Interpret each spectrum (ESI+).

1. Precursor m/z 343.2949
57.071 8 C4H9+
58.066 2 C3H8N+
67.055 3 C5H7+
71.086 5 C5H11+
81.070 3 C6H9+
83.086 2 C6H11+
85.102 3 C6H13+
95.086 6 C7H11+
109.101 4 C8H13+
183.174 3 C12H23O+ loss of C7H16N2O2
240.232 100 C15H30NO+ loss of C4H9NO2
241.235 16
328.180 4
329.187 3
Result: Neutral formula C19H38N2O3 ([M+H]+); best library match Lauramidopropyl betaine, SMILES CCCCCCCCCCCC(=O)NCCC[N+](C)(C)CC(=O)[O-]. Chain isomers are possible. Elutes at 161 s.

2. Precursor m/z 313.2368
55.055 18 C4H7+
67.055 33 C5H7+
71.086 38 C5H11+
81.070 29 C6H9+
93.070 23 C7H9+
95.086 21 C7H11+
99.081 26 C6H11O+
109.101 17 C8H13+
133.101 27 C10H13+ loss of C8H20O4
141.127 44 C9H17O+ loss of C9H16O3
169.122 20 C10H17O2+ loss of C8H16O2
277.216 53 C18H29O2+ loss of 2 H2O
295.226 100 C18H31O3+ loss of H2O
296.229 20
Result: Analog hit: FA 18:3;O | [M+H]+ | delta +18.0106 | +H2O. Ion formula C18H33O4+. Treat the relationship as a lead only. Elutes at 162 s.

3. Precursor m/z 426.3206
81.070 7 C6H9+
93.070 7 C7H9+
95.086 7 C7H11+
105.070 7 C8H9+
107.086 8 C8H11+
119.086 8 C9H11+
145.101 11 C11H13+
147.117 7 C11H15+
159.117 8 C12H15+
213.164 9 C16H21+
355.262 100 C24H35O2+ loss of H9NO3
356.266 23
373.273 47 C24H37O3+ loss of 2 H2O + NH3
374.276 12
Result: Neutral formula C24H40O5 ([M+NH4]+); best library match cholic acid, SMILES CC(CCC(=O)O)C1CCC2C3C(O)CC4CC(O)CCC4(C)C3CC(O)C12C. Elutes at 162 s.

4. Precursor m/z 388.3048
60.081 10 C3H10N+
67.055 6 C5H7+
81.070 9 C6H9+
85.029 100 C4H5O2+
93.070 8 C7H9+
95.086 9 C7H11+
105.070 7 C8H9+
119.086 6 C9H11+
133.101 6 C10H13+
145.101 6 C11H13+
335.236 8
353.247 19
371.257 11
388.305 51 C21H42NO5+ (precursor)
Result: Lipid: CAR 14:0;O (C21H41NO5, [M+H]+). The places of the oxygens and of any double bond are not determined. Elutes at 165 s.

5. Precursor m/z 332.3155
57.071 11 C4H9+
60.045 23
67.055 8 C5H7+
70.066 15
71.086 6 C5H11+
81.070 6 C6H9+
88.076 26
91.055 10 C7H7+
95.086 5 C7H11+
102.092 11
117.070 9
270.279 35 C17H36NO+ loss of C2H6O2
271.282 7
332.315 100 C19H42NO3+ (precursor)
Result: Tentative composition C19H42NO3+. Elutes at 165 s.

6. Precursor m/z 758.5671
60.081 6 C3H10N+
70.066 6 C4H8N+
71.073 3
72.081 2
84.045 2
84.081 4
86.097 34 C5H12N+
98.984 3
104.107 2
110.071 2
125.000 21 C2H6O4P+
129.102 2
184.073 100 C5H15NO4P+
185.077 4
Result: phosphatidylcholine; PC 34:2; C42H80NO8P; [M+H]+. Sum composition; the individual chains are not resolved. Elutes at 166 s.

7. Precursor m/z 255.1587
55.055 17 C4H7+
57.071 33 C4H9+ loss of C10H14O4
67.055 19 C5H7+ loss of C9H16O4
69.070 17 C5H9+ loss of C9H14O4
81.070 24 C6H9+ loss of C8H14O4
83.086 15 C6H11+ loss of C8H12O4
88.076 23
95.086 30 C7H11+ loss of C7H12O4
107.086 16 C8H11+ loss of C6H12O4
109.101 39 C8H13+ loss of C6H10O4
134.060 15
139.075 14 C8H11O2+ loss of C6H12O2
149.132 16 C11H17+ loss of C3H6O4
195.138 100 C12H19O2+ loss of C2H4O2
Result: Ion formula C14H23O4+; adduct and structure open. Elutes at 166 s.

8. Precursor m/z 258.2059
55.055 22 C4H7+
69.070 18 C5H9+ loss of C9H19NO3
81.070 22 C6H9+ loss of C8H19NO3
83.086 24 C6H11+ loss of C8H17NO3
93.070 13 C7H9+ loss of C7H19NO3
95.086 20 C7H11+ loss of C7H17NO3
97.101 15 C7H13+ loss of C7H15NO3
107.086 14 C8H11+ loss of C6H17NO3
121.065 15 C8H9O+ loss of C6H19NO2
149.059 16
163.148 18 C12H19+ loss of C2H9NO3
180.174 15 C12H22N+ loss of C2H6O3
226.180 100 C13H24NO2+ loss of CH4O
227.183 14
Result: Likely formula C14H27NO3 ([M+H]+, ion C14H28NO3+). Elutes at 166 s.

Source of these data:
Organism: Mus musculus
Mass spectrometer: Q Exactive Plus
Preparation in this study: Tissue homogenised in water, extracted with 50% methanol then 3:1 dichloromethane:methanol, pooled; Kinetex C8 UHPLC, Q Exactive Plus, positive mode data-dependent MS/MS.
This injection: time: 17 days after infection; health: acute Chagas disease; material: oesophagus; strain: C3H/HeJ; method: C8 column, positive mode, Q Exactive Plus; treatment: infected, carnitine
Study: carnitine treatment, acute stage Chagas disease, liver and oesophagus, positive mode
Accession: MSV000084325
